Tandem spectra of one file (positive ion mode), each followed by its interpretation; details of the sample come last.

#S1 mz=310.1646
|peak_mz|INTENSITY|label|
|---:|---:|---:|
|85.0289|75|C4H5O2+|
|94.0656|184|C6H8N+|
|122.0602|999|C7H8NO+|
|136.0757|64|C8H10NO+|
|162.0912|79|C10H12NO+|
|164.0705|120|C9H10NO2+|
|190.0861|326|C11H12NO2+|
|232.1329|72|C14H18NO2+ loss of C2H6O3|
|274.1435|37||
|292.1541|364|C16H22NO4+ loss of H2O|
Annotation: Composition C16H24NO5+; not identified further. RT = 387 s

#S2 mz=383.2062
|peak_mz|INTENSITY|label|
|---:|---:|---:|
|83.0497|31||
|125.0599|167|C7H9O2+|
|149.0598|39||
|163.1117|258|C11H15O+|
|181.1223|999|C11H17O2+|
|209.0807|31||
|215.1273|46|C11H19O4+|
|216.1312|80||
|283.1689|31||
|329.1745|47|C20H25O4+ loss of 3 H2O|
|347.1847|49|C20H27O5+ loss of 2 H2O|
Annotation: Tentative composition C20H31O7+. RT = 370 s

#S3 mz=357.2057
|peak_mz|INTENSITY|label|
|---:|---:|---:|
|79.0548|857|C6H7+|
|81.0704|629|C6H9+|
|91.0547|796|C7H7+|
|93.0703|732|C7H9+|
|95.0495|538|C6H7O+|
|95.0860|527|C7H11+|
|105.0702|797|C8H9+|
|107.0494|860|C7H7O+|
|109.0650|621|C7H9O+|
|117.0701|736|C9H9+|
|119.0857|620|C9H11+|
|129.0699|654|C10H9+|
|131.0856|810|C10H11+|
|143.0855|583|C11H11+|
|145.1011|679|C11H13+|
|254.2114|578||
|339.1950|855|C22H27O3+ loss of H2O|
|357.2068|999|C22H29O4+ precursor|
Annotation: Composition C22H29O4+; not identified further. RT = 389 s

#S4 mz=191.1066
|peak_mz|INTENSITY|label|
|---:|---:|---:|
|79.0548|94|C6H7+|
|91.0548|153|C7H7+|
|93.0704|106|C7H9+ loss of C5H6O2|
|95.0496|140|C6H7O+ loss of C6H8O|
|105.0703|203|C8H9+ loss of C4H6O2|
|107.0495|104|C7H7O+ loss of C5H8O|
|109.0288|125|C6H5O2+ loss of C6H10|
|111.0444|130|C6H7O2+ loss of C6H8|
|117.0702|111|C9H9+ loss of C3H6O2|
|121.1014|118|C9H13+ loss of C3H2O2|
|129.0701|115|C10H9+ loss of C2H6O2|
|131.0857|565|C10H11+ loss of C2H4O2|
|133.0649|999|C9H9O+ loss of C3H6O|
|145.1012|330|C11H13+ loss of CH2O2|
|147.0804|211|C10H11O+ loss of C2H4O|
|149.0962|844|C10H13O+ loss of C2H2O|
|173.0962|203|C12H13O+ loss of H2O|
|191.1066|658|C12H15O2+ precursor|
Annotation: Composition C12H15O2+; not identified further. RT = 399 s.
Candidates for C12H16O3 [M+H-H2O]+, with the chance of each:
- CC(=O)CCCC=CC1CC=CC(=O)O1 (in silico) 0.04
- 1-[(2R,5S)-5-(furan-3-yl)-2-methyloxolan-2-yl]propan-2-one, CC(=O)CC1(C)CCC(c2ccoc2)O1 0.04
- 2-[4-oxo-5-[(Z)-pent-2-enyl]cyclopent-2-en-1-yl]acetic acid, CCC=CCC1C(=O)C=CC1CC(=O)O 0.04
- something else 0.88

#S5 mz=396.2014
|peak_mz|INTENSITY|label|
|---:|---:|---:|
|95.0496|231|C6H7O+|
|161.0961|203|C11H13O+|
|179.1066|249|C11H15O2+|
|215.1069|140|C14H15O2+|
|243.1011|186||
|259.1327|150|C16H19O3+|
|279.1381|115|C19H19O2+|
|283.1328|136|C18H19O3+|
|297.1491|136|C19H21O3+ loss of CH9NO4|
|301.1433|197|C18H21O4+ loss of C2H9NO3|
|307.1324|150|C20H19O3+ loss of H11NO4|
|315.1597|135|C19H23O4+ loss of CH7NO3|
|319.1540|108|C18H23O5+ loss of C2H7NO2|
|321.1331|238|C17H21O6+ loss of C3H9NO|
|325.1433|368|C20H21O4+ loss of H9NO3|
|343.1539|407|C20H23O5+ loss of 2 H2O + NH3|
|361.1642|999|C20H25O6+ loss of H2O + NH3|
|379.1745|530|C20H27O7+ loss of NH3|
Annotation: Composition C20H30NO7+; not identified further. RT = 417 s

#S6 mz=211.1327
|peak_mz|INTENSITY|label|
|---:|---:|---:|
|81.0705|68|C6H9+|
|95.0860|117|C7H11+|
|105.0702|46|C8H9+|
|107.0859|71|C8H11+|
|109.0651|67|C7H9O+|
|109.1015|73|C8H13+|
|119.0857|63|C9H11+ loss of C3H8O3|
|123.0806|61|C8H11O+ loss of C4H8O2|
|123.1170|57|C9H15+ loss of C3H4O3|
|133.1012|102|C10H13+ loss of C2H6O3|
|135.0805|52|C9H11O+ loss of C3H8O2|
|147.1168|113|C11H15+ loss of CH2O2 + H2O|
|151.1117|999|C10H15O+ loss of C2H4O2|
|165.1275|188|C11H17O+ loss of CH2O2|
|175.1118|53|C12H15O+ loss of 2 H2O|
|183.1378|196|C11H19O2+ loss of CO|
|193.1223|130|C12H17O2+ loss of H2O|
|211.1304|198||
Annotation: Likely formula C12H18O3 ([M+H]+, ion C12H19O3+). RT = 384 s.
Candidates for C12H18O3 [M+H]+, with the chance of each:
- Jasmonic acid, CCC=CCC1C(=O)CCC1CC(=O)O 0.21
- CCCc1oc(CCC(=O)O)c(C)c1C (in silico) 0.09
- something else 0.70

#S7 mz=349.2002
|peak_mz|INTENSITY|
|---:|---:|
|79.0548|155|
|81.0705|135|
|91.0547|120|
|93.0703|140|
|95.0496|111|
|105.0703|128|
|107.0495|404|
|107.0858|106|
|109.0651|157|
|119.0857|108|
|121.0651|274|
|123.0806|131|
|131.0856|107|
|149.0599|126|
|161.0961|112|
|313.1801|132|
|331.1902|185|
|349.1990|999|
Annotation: Not annotated. RT = 418 s

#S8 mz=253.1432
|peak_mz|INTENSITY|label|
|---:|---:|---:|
|107.0859|196|C8H11+|
|111.0444|180||
|119.0858|189|C9H11+|
|123.0806|268|C8H11O+|
|133.1012|164|C10H13+|
|147.1168|174|C11H15+|
|149.0962|155|C10H13O+|
|151.1117|190|C10H15O+|
|153.0910|455|C9H13O2+|
|157.1012|216||
|175.1117|231|C12H15O+ loss of C2H6O3|
|189.1274|368|C13H17O+ loss of CH2O2 + H2O|
|193.1223|191|C12H17O2+ loss of C2H4O2|
|203.1066|188||
|207.1377|217|C13H19O2+ loss of CH2O2|
|217.1223|310|C14H17O2+ loss of 2 H2O|
|235.1326|512|C14H19O3+ loss of H2O|
|253.1429|999|C14H21O4+ precursor|
Annotation: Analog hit: artemisinin | CC1CCC2C(C)C(=O)OC3OC4(C)CCC1C32OO4 | [M+H-H2O]+ | delta -12.0000 | -C. Ion formula C14H21O4+. The link is tentative. RT = 380 s

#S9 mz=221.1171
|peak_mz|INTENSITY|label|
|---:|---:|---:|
|83.0497|135|C5H7O+|
|85.0289|347|C4H5O2+|
|91.0547|61|C7H7+|
|93.0703|51|C7H9+|
|105.0702|64|C8H9+|
|119.0857|69|C9H11+|
|123.0805|70|C8H11O+ loss of C5H6O2|
|133.1012|85|C10H13+ loss of C3H4O3|
|137.0961|258|C9H13O+ loss of C4H4O2|
|143.0855|48|C11H11+ loss of C2H6O3|
|161.0599|98|C10H9O2+ loss of C3H8O|
|161.0960|999|C11H13O+ loss of C2H4O2|
|163.0753|141|C10H11O2+ loss of C3H6O|
|163.1116|48|C11H15O+ loss of C2H2O2|
|165.0546|511|C9H9O3+ loss of C4H8|
|175.1117|87|C12H15O+ loss of CH2O2|
|203.1065|490|C13H15O2+ loss of H2O|
|221.1169|312|C13H17O3+ precursor|
Annotation: Composition C13H17O3+; not identified further. RT = 388 s

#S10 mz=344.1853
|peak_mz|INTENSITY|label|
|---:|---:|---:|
|81.0705|182|C6H9+|
|91.0547|752|C7H7+|
|93.0703|269|C7H9+|
|95.0860|208|C7H11+|
|105.0702|168|C8H9+|
|117.0701|187|C9H9+|
|120.0810|199|C8H10N+|
|131.0856|202|C10H11+|
|141.0699|197|C11H9+|
|155.0855|220|C12H11+|
|158.0965|165|C11H12N+|
|158.1172|164|C8H16NO2+|
|223.1480|219|C17H19+|
|251.1429|999|C18H19O+ loss of C2H7NO3|
|268.1694|474|C18H22NO+ loss of C2H4O3|
|286.1798|292|C18H24NO2+ loss of C2H2O2|
|308.2578|340||
|344.1860|826|C20H26NO4+ precursor|
Annotation: Composition C20H26NO4+; not identified further. RT = 391 s

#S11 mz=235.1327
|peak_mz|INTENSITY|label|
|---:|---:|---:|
|85.0290|243|C4H5O2+|
|93.0703|119|C7H9+|
|95.0860|104|C7H11+|
|105.0703|133|C8H9+|
|107.0858|164|C8H11+|
|109.0651|102|C7H9O+|
|119.0857|220|C9H11+|
|123.0443|444|C7H7O2+|
|133.1012|208|C10H13+|
|147.0804|118|C10H11O+ loss of C4H8O2|
|147.1169|151|C11H15+ loss of C3H4O3|
|157.1012|111|C12H13+ loss of C2H6O3|
|161.1324|142|C12H17+ loss of C2H2O3|
|171.1169|124|C13H15+ loss of CH2O2 + H2O|
|175.1118|519|C12H15O+ loss of C2H4O2|
|189.1273|204|C13H17O+ loss of CH2O2|
|217.1222|148|C14H17O2+ loss of H2O|
|235.1324|999|C14H19O3+ precursor|
Annotation: Composition C14H19O3+; not identified further. RT = 416 s

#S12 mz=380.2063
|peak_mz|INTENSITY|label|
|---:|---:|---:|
|93.0703|79|C7H9+|
|171.1166|75|C13H15+|
|181.1587|167|C12H21O+|
|189.0546|133|C11H9O3+|
|219.1015|242|C13H15O3+|
|227.1065|401||
|231.1015|89|C14H15O3+|
|233.1171|96|C14H17O3+|
|245.1169|217|C15H17O3+|
|257.1532|87|C17H21O2+|
|259.1328|255|C16H19O3+|
|261.1119|355|C15H17O4+|
|285.1484|278|C18H21O3+ loss of C2H9NO3|
|287.1276|676|C17H19O4+ loss of C3H11NO2|
|303.1588|341|C18H23O4+ loss of C2H7NO2|
|327.1591|193|C20H23O4+ loss of 2 H2O + NH3|
|345.1696|999|C20H25O5+ loss of H2O + NH3|
|363.1804|119|C20H27O6+ loss of NH3|
Annotation: Likely formula C20H26O6 ([M+NH4]+, ion C20H30NO6+). RT = 414 s

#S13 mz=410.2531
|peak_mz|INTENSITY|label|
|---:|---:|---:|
|79.0548|766|C6H7+|
|81.0705|548|C6H9+|
|91.0547|913|C7H7+|
|93.0703|999|C7H9+|
|95.0496|603|C6H7O+|
|105.0702|879|C8H9+|
|107.0859|683|C8H11+|
|117.0701|778|C9H9+|
|119.0857|718|C9H11+|
|129.0700|729|C10H9+|
|131.0856|925|C10H11+|
|133.1013|531|C10H13+|
|135.0805|498|C9H11O+|
|143.0856|634|C11H11+|
|145.1012|645|C11H13+|
|147.0803|520|C10H11O+|
|157.1011|524|C12H13+|
|357.2065|498|C22H29O4+ loss of 2 H2O + NH3|
Annotation: Composition C22H36NO6+; not identified further. RT = 417 s

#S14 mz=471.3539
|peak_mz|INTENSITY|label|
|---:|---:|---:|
|86.0970|999|C5H12N+|
|199.1805|481|C11H23N2O+|
|227.1753|423|C12H23N2O2+|
|245.1859|300|C12H25N2O3+|
|340.2593|53|C18H34N3O3+|
Annotation: Likely formula C24H46N4O5 ([M+H]+, ion C24H47N4O5+). RT = 369 s

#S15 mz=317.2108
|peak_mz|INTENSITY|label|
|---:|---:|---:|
|79.0548|396|C6H7+|
|81.0705|511|C6H9+|
|91.0547|446|C7H7+|
|93.0704|519|C7H9+|
|95.0860|394|C7H11+|
|105.0703|561|C8H9+|
|107.0859|400|C8H11+|
|117.0701|393|C9H9+|
|119.0858|590|C9H11+|
|131.0857|572|C10H11+|
|133.1012|399|C10H13+|
|145.1012|514|C11H13+|
|147.1168|460|C11H15+|
|157.1012|418|C12H13+|
|187.1483|416|C14H19+|
|198.1852|826||
|299.2006|999|C20H27O2+ loss of H2O|
|317.2119|887|C20H29O3+ precursor|
Annotation: Composition C20H29O3+; not identified further. RT = 415 s

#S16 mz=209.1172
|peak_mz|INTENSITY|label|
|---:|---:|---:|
|79.0549|120|C6H7+|
|81.0705|152|C6H9+|
|91.0547|115|C7H7+|
|93.0704|170|C7H9+|
|95.0496|375|C6H7O+|
|105.0703|194|C8H9+|
|107.0859|108|C8H11+|
|109.0651|103|C7H9O+|
|111.0444|75|C6H7O2+ loss of C6H10O|
|121.1014|155|C9H13+ loss of C3H4O3|
|131.0857|291|C10H11+ loss of C2H6O3|
|133.0649|266|C9H9O+ loss of C3H8O2|
|145.1013|124|C11H13+ loss of CH2O2 + H2O|
|147.0805|106|C10H11O+ loss of C2H6O2|
|149.0961|999|C10H13O+ loss of C2H4O2|
|163.1117|106|C11H15O+ loss of CH2O2|
|191.1068|87|C12H15O2+ loss of H2O|
|209.1166|81|C12H17O3+ precursor|
Annotation: Composition C12H17O3+; not identified further. RT = 399 s

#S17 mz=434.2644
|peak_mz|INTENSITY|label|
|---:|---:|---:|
|84.0563|27|C3H6N3+|
|85.0402|18||
|86.0970|54|C5H12N+|
|102.0666|143|C3H8N3O+|
|120.0810|31|C8H10N+|
|390.2758|28|C22H36N3O3+ loss of CO2|
|392.2433|16||
|416.2547|487|C23H34N3O4+ loss of H2O|
|434.2670|999|C23H36N3O5+ precursor|
Annotation: Likely formula C23H35N3O5 ([M+H]+, ion C23H36N3O5+). RT = 390 s

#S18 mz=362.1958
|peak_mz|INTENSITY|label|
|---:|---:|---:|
|91.0546|477|C7H7+|
|117.0700|152|C9H9+|
|120.0809|162|C8H10N+|
|121.0649|100|C8H9O+|
|129.0699|112|C10H9+|
|131.0855|132|C10H11+|
|141.0697|170|C11H9+|
|155.0853|160|C12H11+|
|158.0962|119|C11H12N+|
|178.0862|105|C10H12NO2+|
|208.0965|128|C11H14NO3+|
|223.1478|233|C17H19+|
|233.1321|131|C18H17+|
|251.1427|999|C18H19O+|
|268.1692|289|C18H22NO+ loss of C2H6O4|
|286.1797|101|C18H24NO2+ loss of C2H4O3|
|326.1747|149|C20H24NO3+ loss of 2 H2O|
|344.1854|419|C20H26NO4+ loss of H2O|
Annotation: Composition C20H28NO5+; not identified further. RT = 388 s

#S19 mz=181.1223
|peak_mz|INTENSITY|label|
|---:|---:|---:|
|79.0549|84|C6H7+|
|81.0705|86|C6H9+|
|83.0497|324|C5H7O+ loss of C6H10O|
|93.0704|120|C7H9+ loss of C4H8O2|
|95.0496|152|C6H7O+ loss of C5H10O|
|95.0860|59|C7H11+ loss of C4H6O2|
|97.0653|177|C6H9O+ loss of C5H8O|
|107.0859|132|C8H11+ loss of C3H6O2|
|109.0651|212|C7H9O+ loss of C4H8O|
|121.0651|81|C8H9O+ loss of C3H8O|
|121.1014|286|C9H13+ loss of C2H4O2|
|123.0807|495|C8H11O+ loss of C3H6O|
|125.0599|828|C7H9O2+ loss of C4H8|
|135.0805|79|C9H11O+ loss of C2H6O|
|135.1169|118|C10H15+ loss of CH2O2|
|145.1012|140|C11H13+ loss of 2 H2O|
|163.1117|999|C11H15O+ loss of H2O|
|181.1221|540|C11H17O2+ precursor|
Annotation: Composition C11H17O2+; not identified further. RT = 368 s

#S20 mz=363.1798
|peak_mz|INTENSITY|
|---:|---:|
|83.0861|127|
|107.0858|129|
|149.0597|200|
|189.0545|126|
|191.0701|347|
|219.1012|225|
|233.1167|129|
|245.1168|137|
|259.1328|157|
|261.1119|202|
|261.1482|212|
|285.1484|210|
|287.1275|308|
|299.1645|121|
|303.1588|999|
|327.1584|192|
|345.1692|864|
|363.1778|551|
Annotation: No annotation. RT = 418 s

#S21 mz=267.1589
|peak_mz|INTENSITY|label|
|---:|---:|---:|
|95.0860|234|C7H11+|
|107.0859|210|C8H11+|
|109.0651|306|C7H9O+|
|109.1015|302|C8H13+|
|119.0857|260|C9H11+|
|121.1014|297|C9H13+|
|123.0806|362|C8H11O+|
|133.1012|224|C10H13+|
|151.0754|710|C9H11O2+|
|189.1274|473|C13H17O+ loss of C2H6O3|
|193.0861|450|C11H13O3+ loss of C4H10O|
|203.1430|270|C14H19O+ loss of CH2O2 + H2O|
|207.1377|288|C13H19O2+ loss of C2H4O2|
|209.1170|311|C12H17O3+ loss of C3H6O|
|211.0963|233|C11H15O4+ loss of C4H8|
|231.1381|458|C15H19O2+ loss of 2 H2O|
|249.1482|999|C15H21O3+ loss of H2O|
|267.1578|959|C15H23O4+ precursor|
Annotation: Composition C15H23O4+; not identified further. RT = 409 s

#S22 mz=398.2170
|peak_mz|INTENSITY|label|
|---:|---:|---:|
|131.0703|60|C6H11O3+|
|179.1065|53|C11H15O2+|
|217.1221|40||
|219.1014|58|C13H15O3+|
|231.1379|57|C15H19O2+|
|241.1224|36||
|245.1170|205||
|259.1327|296||
|285.1483|79|C18H21O3+|
|287.1276|999|C17H19O4+|
|299.1636|44|C19H23O3+ loss of CH9NO4|
|303.1588|96|C18H23O4+ loss of C2H9NO3|
|305.1380|131|C17H21O5+ loss of C3H11NO2|
|317.1739|39||
|327.1588|98|C20H23O4+ loss of H9NO3|
|345.1695|676|C20H25O5+ loss of 2 H2O + NH3|
|363.1801|202|C20H27O6+ loss of H2O + NH3|
Annotation: Likely formula C20H28O7 ([M+NH4]+, ion C20H32NO7+). RT = 392 s

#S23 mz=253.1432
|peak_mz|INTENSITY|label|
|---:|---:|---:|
|107.0858|119|C8H11+|
|109.1015|79|C8H13+|
|115.0756|65|C6H11O2+|
|119.0857|99|C9H11+|
|121.1013|74|C9H13+|
|123.0442|213|C7H7O2+|
|123.0805|65|C8H11O+|
|125.0962|97|C8H13O+|
|133.1012|71|C10H13+|
|147.1168|73|C11H15+|
|161.1324|114|C12H17+ loss of C2H4O4|
|171.1166|65|C13H15+ loss of CH6O4|
|189.1273|135|C13H17O+ loss of CH2O2 + H2O|
|193.1221|79|C12H17O2+ loss of C2H4O2|
|207.1378|252|C13H19O2+ loss of CH2O2|
|217.1223|64|C14H17O2+ loss of 2 H2O|
|235.1326|830|C14H19O3+ loss of H2O|
|253.1431|999|C14H21O4+ precursor|
Annotation: Likely formula C14H20O4 ([M+H]+, ion C14H21O4+). RT = 411 s

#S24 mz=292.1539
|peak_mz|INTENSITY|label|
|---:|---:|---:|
|93.0704|34||
|94.0656|231|C6H8N+|
|122.0603|999|C7H8NO+|
|136.0757|94|C8H10NO+|
|151.0753|33||
|153.0910|37||
|162.0911|73|C10H12NO+|
|164.0706|133|C9H10NO2+|
|190.0862|211|C11H12NO2+|
|232.1330|84|C14H18NO2+ loss of C2H4O2|
|274.1456|43||
|292.1564|209|C16H22NO4+ precursor|
Annotation: Likely formula C16H21NO4 ([M+H]+, ion C16H22NO4+). RT = 394 s

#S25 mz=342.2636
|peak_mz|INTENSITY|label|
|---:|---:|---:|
|79.0549|35|C6H7+|
|81.0705|125|C6H9+|
|84.0814|67|C5H10N+|
|86.0970|43|C5H12N+|
|91.0548|33|C7H7+|
|93.0704|46|C7H9+|
|95.0860|46|C7H11+|
|105.0704|31|C8H9+|
|107.0859|37|C8H11+|
|119.0858|30|C9H11+|
|121.1015|36|C9H13+|
|123.1171|256|C9H15+|
|131.0857|29|C10H11+|
|140.1434|143|C9H18N+|
|145.1014|30|C11H13+|
|289.1436|34||
|307.1543|49||
|342.2643|999|C19H36NO4+ precursor|
Annotation: Composition C19H36NO4+; not identified further. RT = 374 s

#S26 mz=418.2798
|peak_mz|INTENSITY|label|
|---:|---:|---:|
|93.0704|109|C7H9+|
|107.0859|227|C8H11+|
|109.0651|311|C7H9O+|
|119.0858|111|C9H11+|
|133.1013|254|C10H13+|
|135.0806|151|C9H11O+|
|145.1012|102|C11H13+|
|151.1118|405|C10H15O+|
|161.0961|154|C11H13O+|
|163.1117|103|C11H15O+|
|175.1116|107|C12H15O+|
|179.1067|406|C11H15O2+|
|181.1222|111|C11H17O2+|
|311.2004|300||
|329.2109|559|C21H29O3+ loss of H11NO4|
|347.2217|999|C21H31O4+ loss of H9NO3|
|365.2323|823|C21H33O5+ loss of 2 H2O + NH3|
|400.2133|164||
Annotation: Likely formula C21H36O7 ([M+NH4]+, ion C21H40NO7+). RT = 398 s

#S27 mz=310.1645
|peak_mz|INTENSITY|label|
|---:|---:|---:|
|85.0290|186|C4H5O2+|
|94.0656|175|C6H8N+|
|101.0601|314|C5H9O2+|
|122.0603|999|C7H8NO+|
|129.0912|32||
|136.0757|76|C8H10NO+|
|162.0912|55|C10H12NO+|
|164.0706|120|C9H10NO2+|
|190.0863|214|C11H12NO2+|
|232.1331|89|C14H18NO2+ loss of C2H6O3|
|274.1437|39||
|292.1543|384|C16H22NO4+ loss of H2O|
|310.1685|40|C16H24NO5+ precursor|
Annotation: Composition C16H24NO5+; not identified further. RT = 366 s

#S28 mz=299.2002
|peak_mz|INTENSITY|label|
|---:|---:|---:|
|79.0549|197|C6H7+|
|91.0547|236|C7H7+|
|93.0704|381|C7H9+|
|105.0703|205|C8H9+|
|117.0701|260|C9H9+|
|119.0858|290|C9H11+|
|129.0700|270|C10H9+|
|131.0856|226|C10H11+|
|143.0856|340|C11H11+|
|145.1012|434|C11H13+|
|157.1012|628|C12H13+|
|159.1169|282|C12H15+|
|171.1168|274|C13H15+|
|185.1325|352|C14H17+|
|197.1326|230|C15H17+|
|215.1429|214|C15H19O+ loss of C5H8O|
|281.1906|239|C20H25O+ loss of H2O|
|299.2004|999|C20H27O2+ precursor|
Annotation: Composition C20H27O2+; not identified further. RT = 394 s

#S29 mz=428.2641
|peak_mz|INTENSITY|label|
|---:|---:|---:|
|79.0548|756|C6H7+|
|81.0341|668|C5H5O+|
|81.0704|642|C6H9+|
|86.0970|525||
|91.0547|962|C7H7+|
|93.0704|999|C7H9+|
|95.0496|698|C6H7O+|
|105.0702|827|C8H9+|
|107.0495|718|C7H7O+|
|107.0858|563|C8H11+|
|109.0652|629|C7H9O+|
|117.0702|675|C9H9+|
|119.0857|567|C9H11+|
|129.0701|586|C10H9+|
|131.0856|687|C10H11+|
|133.0650|499|C9H9O+|
|135.0805|703|C9H11O+|
|143.0856|548|C11H11+|
Annotation: Composition C22H38NO7+; not identified further. RT = 389 s

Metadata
Source given for the study: Lingulodinium
Mass spectrometer: Q Exactive
Material: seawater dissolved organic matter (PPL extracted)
Method: positive mode
Setting: coastal pier, red tide bloom
Data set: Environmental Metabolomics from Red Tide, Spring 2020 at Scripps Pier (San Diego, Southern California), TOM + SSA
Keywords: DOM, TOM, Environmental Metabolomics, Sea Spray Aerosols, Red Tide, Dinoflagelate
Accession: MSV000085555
